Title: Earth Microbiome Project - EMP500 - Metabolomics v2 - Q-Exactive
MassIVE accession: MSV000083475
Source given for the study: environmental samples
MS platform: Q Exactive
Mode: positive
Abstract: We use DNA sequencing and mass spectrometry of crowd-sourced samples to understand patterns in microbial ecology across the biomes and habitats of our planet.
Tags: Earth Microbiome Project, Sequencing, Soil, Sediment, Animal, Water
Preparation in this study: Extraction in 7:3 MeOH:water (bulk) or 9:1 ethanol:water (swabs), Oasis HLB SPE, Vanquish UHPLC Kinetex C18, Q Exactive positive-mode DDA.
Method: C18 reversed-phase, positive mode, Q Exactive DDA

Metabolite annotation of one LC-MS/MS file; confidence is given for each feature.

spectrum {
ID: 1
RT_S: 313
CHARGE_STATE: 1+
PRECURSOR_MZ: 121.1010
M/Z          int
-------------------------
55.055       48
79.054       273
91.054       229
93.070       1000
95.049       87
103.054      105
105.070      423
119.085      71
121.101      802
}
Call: The ion is C9H13+. (p = 1.00).
Fragment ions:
  55.055 C4H7+
  79.054 C6H7+
  91.054 C7H7+
  93.070 C7H9+
  105.070 C8H9+

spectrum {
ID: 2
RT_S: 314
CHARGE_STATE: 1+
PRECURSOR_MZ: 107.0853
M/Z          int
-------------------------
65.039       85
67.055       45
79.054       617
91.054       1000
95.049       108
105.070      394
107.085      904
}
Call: The ion is C8H11+. (p = 1.00).
Structure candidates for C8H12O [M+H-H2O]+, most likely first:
  2,5-dimethylcyclohexa-2,4-dien-1-ol, CC1=CC=C(C)C(O)C1 (0.07)
  1,5-dimethylcyclohexa-2,4-dien-1-ol, CC1=CC=CC(C)(O)C1 (0.06)
  1,4-dimethylcyclohexa-2,4-dien-1-ol, CC1=CCC(C)(O)C=C1 (0.05)
  other (0.82)
Fragment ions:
  65.039 C5H5+
  67.055 C5H7+
  79.054 C6H7+
  91.054 C7H7+
  107.085 precursor

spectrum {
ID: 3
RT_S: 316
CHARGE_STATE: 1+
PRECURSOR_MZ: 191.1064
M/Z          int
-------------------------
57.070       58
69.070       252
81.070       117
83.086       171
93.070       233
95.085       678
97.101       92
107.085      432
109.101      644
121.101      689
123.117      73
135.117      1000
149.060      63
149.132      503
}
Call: Likely formula C12H14O2 ([M+H]+, ion C12H15O2+). (p = 0.71).
Fragment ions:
  57.070 C4H9+
  69.070 C5H9+
  81.070 C6H9+
  83.086 C6H11+
  93.070 C7H9+
  95.085 C7H11+
  107.085 C8H11+
  109.101 C8H13+
  149.060 C9H9O2+

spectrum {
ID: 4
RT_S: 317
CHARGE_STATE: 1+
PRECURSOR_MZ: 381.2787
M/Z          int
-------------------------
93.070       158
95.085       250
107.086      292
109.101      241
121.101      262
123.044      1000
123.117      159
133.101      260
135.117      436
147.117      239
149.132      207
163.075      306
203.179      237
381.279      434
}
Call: The ion is C26H37O2+. Class: Prenol lipids. (p = 0.92).
Fragment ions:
  93.070 C7H9+
  95.085 C7H11+
  107.086 C8H11+
  109.101 C8H13+
  123.044 C7H7O2+
  133.101 C10H13+
  147.117 C11H15+
  163.075 C10H11O2+
  203.179 C15H23+
  381.279 precursor

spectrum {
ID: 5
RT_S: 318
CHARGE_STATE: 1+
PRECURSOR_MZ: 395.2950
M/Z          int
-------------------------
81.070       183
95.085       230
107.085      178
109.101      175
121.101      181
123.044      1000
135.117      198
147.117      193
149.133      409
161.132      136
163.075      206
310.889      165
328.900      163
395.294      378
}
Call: Ion formula probably C27H39O2+. (p = 0.58).
Fragment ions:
  81.070 C6H9+
  95.085 C7H11+
  107.085 C8H11+
  109.101 C8H13+
  123.044 C7H7O2+
  147.117 C11H15+
  161.132 C12H17+
  163.075 C10H11O2+
  395.294 precursor

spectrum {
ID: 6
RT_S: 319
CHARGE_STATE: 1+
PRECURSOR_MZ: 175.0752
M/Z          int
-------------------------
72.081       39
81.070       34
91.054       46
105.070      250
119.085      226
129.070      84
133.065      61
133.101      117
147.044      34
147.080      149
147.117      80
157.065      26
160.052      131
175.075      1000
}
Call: The ion is C11H11O2+. (p = 1.00).
Fragment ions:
  91.054 C7H7+
  105.070 C8H9+
  119.085 C9H11+
  129.070 C10H9+
  133.065 C9H9O+
  147.044 C9H7O2+
  147.080 C10H11O+
  157.065 C11H9O+
  160.052 C10H8O2+•
  175.075 precursor

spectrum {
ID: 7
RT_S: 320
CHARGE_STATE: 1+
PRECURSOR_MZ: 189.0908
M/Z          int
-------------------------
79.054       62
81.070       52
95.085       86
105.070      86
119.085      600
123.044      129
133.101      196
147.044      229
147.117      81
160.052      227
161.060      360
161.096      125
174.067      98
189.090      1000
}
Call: Ion formula probably C12H13O2+. (p = 0.70).
Fragment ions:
  79.054 C6H7+
  81.070 C6H9+
  105.070 C8H9+
  119.085 C9H11+
  123.044 C7H7O2+
  133.101 C10H13+
  147.044 C9H7O2+
  160.052 C10H8O2+•
  161.060 C10H9O2+
  161.096 C11H13O+
  174.067 C11H10O2+•
  189.090 precursor

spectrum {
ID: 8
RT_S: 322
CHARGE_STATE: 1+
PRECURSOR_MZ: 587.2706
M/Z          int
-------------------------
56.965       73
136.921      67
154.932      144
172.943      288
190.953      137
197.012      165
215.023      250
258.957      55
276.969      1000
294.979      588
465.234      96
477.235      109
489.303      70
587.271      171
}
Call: Unassigned.

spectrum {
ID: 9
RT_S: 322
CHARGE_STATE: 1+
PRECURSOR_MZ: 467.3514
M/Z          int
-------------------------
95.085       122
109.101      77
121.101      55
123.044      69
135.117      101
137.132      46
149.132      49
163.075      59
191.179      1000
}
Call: The ion is C31H47O3+. (p = 1.00).
Fragment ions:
  95.085 C7H11+
  109.101 C8H13+
  123.044 C7H7O2+
  137.132 C10H17+
  163.075 C10H11O2+
  191.179 C14H23+

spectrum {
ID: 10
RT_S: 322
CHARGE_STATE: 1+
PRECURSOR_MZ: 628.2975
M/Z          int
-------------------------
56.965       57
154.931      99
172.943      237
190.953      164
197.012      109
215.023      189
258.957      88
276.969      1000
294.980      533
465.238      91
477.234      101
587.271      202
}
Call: Unknown.

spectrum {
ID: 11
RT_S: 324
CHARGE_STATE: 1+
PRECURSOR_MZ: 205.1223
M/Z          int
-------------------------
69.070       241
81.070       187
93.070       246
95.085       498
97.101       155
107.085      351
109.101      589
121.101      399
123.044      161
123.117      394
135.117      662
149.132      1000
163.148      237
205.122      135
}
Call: The ion is C13H17O2+. (p = 0.99).
Fragment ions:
  69.070 C5H9+
  81.070 C6H9+
  93.070 C7H9+
  95.085 C7H11+
  97.101 C7H13+
  107.085 C8H11+
  109.101 C8H13+
  123.044 C7H7O2+
  205.122 precursor

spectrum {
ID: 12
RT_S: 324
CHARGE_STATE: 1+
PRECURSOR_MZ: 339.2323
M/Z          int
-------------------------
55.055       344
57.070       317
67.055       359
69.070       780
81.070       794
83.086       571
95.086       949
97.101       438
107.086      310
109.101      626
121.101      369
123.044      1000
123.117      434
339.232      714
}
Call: Ion formula probably C23H31O2+. (p = 0.78).
Fragment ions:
  55.055 C4H7+
  57.070 C4H9+
  67.055 C5H7+
  69.070 C5H9+
  81.070 C6H9+
  83.086 C6H11+
  95.086 C7H11+
  97.101 C7H13+
  107.086 C8H11+
  109.101 C8H13+
  123.044 C7H7O2+
  339.232 precursor

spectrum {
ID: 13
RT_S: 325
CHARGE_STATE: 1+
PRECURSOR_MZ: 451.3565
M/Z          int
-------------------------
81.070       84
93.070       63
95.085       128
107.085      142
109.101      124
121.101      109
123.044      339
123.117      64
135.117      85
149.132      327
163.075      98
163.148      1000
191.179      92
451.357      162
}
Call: The ion is C31H47O2+. (p = 0.99).
Structure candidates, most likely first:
  CC(C)=CCCC(C)=CCCC(C)=CCCC(C)=CCCC(C)(O)CCc1cccc(O)c1O as [M+H-H2O]+ (0.05)
  coscinoquinol, (rel)-, CC(=CCc1cc(O)ccc1O)CCCC(C)=CCC1C(C)=CCC2C(C)(C)CCCC12C as [M+H]+ (0.05)
  CC(=CCc1cc(O)ccc1O)CCCC(C)C(O)CC1C(C)=CCC2C(C)(C)CCCC12C as [M+H-H2O]+ (0.05)
  CC(C)=CCCC(C)=CCCC(C)=CCCC(C)=CCCC1(C)CCc2cc(O)ccc2O1 as [M+H]+ (0.04)
  other (0.81)
Fragment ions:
  81.070 C6H9+
  93.070 C7H9+
  95.085 C7H11+
  107.085 C8H11+
  109.101 C8H13+
  123.044 C7H7O2+
  163.075 C10H11O2+
  163.148 C12H19+
  191.179 C14H23+
  451.357 precursor

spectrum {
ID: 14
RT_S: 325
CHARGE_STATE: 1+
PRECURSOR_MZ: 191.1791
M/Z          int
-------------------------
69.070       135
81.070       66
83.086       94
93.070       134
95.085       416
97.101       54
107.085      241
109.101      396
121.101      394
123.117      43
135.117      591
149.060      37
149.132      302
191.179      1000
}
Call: The ion is C14H23+. (p = 1.00).
Fragment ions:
  69.070 C5H9+
  81.070 C6H9+
  83.086 C6H11+
  93.070 C7H9+
  95.085 C7H11+
  97.101 C7H13+
  107.085 C8H11+
  109.101 C8H13+
  191.179 precursor

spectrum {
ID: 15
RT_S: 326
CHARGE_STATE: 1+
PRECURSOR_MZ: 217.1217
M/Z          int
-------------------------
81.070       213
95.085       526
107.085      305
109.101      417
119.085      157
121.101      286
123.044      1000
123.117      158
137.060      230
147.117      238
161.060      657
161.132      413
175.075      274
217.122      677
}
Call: The ion is C14H17O2+. (p = 0.98).
Fragment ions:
  81.070 C6H9+
  95.085 C7H11+
  107.085 C8H11+
  109.101 C8H13+
  119.085 C9H11+
  123.044 C7H7O2+
  137.060 C8H9O2+
  147.117 C11H15+
  161.060 C10H9O2+
  161.132 C12H17+
  175.075 C11H11O2+
  217.122 precursor

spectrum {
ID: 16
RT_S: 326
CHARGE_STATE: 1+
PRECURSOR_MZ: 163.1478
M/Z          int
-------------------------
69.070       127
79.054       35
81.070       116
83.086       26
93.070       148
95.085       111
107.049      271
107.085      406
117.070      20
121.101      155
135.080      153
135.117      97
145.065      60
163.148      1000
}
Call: The ion is C12H19+. (p = 1.00).
Fragment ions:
  69.070 C5H9+
  79.054 C6H7+
  81.070 C6H9+
  83.086 C6H11+
  93.070 C7H9+
  95.085 C7H11+
  107.085 C8H11+
  163.148 precursor

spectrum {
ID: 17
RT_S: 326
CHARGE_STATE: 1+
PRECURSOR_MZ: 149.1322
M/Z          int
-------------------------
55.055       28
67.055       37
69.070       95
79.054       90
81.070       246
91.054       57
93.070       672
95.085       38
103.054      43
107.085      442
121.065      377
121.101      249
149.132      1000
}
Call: The ion is C11H17+. (p = 1.00).
Fragment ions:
  55.055 C4H7+
  67.055 C5H7+
  69.070 C5H9+
  79.054 C6H7+
  81.070 C6H9+
  91.054 C7H7+
  93.070 C7H9+
  95.085 C7H11+
  107.085 C8H11+

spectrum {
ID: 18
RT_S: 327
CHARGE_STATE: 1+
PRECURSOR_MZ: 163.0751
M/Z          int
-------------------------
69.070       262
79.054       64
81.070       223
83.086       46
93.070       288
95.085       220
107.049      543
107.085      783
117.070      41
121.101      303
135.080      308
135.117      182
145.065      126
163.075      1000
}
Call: The ion is C10H11O2+. May be an in-source fragment. (p = 1.00).
Fragment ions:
  79.054 C6H7+
  81.070 C6H9+
  93.070 C7H9+
  107.049 C7H7O+
  107.085 C8H11+
  117.070 C9H9+
  135.080 C9H11O+
  145.065 C10H9O+
  163.075 precursor

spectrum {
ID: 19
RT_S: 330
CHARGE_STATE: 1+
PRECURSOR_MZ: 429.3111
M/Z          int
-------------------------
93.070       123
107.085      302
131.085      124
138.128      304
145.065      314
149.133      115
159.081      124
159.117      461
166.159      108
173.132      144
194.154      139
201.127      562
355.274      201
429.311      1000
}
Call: The ion is C26H41N2O3+. (p = 0.96).
Fragment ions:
  93.070 C7H9+
  107.085 C8H11+
  131.085 C10H11+
  138.128 C9H16N+
  145.065 C10H9O+
  159.081 C11H11O+
  159.117 C12H15+
  166.159 C11H20N+
  173.132 C13H17+
  194.154 C12H20NO+
  201.127 C14H17O+
  355.274 C23H35N2O+
  429.311 precursor

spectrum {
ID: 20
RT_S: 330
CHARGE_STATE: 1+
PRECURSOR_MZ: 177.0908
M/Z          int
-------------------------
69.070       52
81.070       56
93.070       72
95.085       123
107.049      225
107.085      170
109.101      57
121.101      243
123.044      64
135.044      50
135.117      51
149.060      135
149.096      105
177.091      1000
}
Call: The ion is C11H13O2+. (p = 0.99).
Fragment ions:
  69.070 C5H9+
  81.070 C6H9+
  93.070 C7H9+
  95.085 C7H11+
  107.049 C7H7O+
  107.085 C8H11+
  123.044 C7H7O2+
  135.044 C8H7O2+
  149.060 C9H9O2+
  149.096 C10H13O+
  177.091 precursor
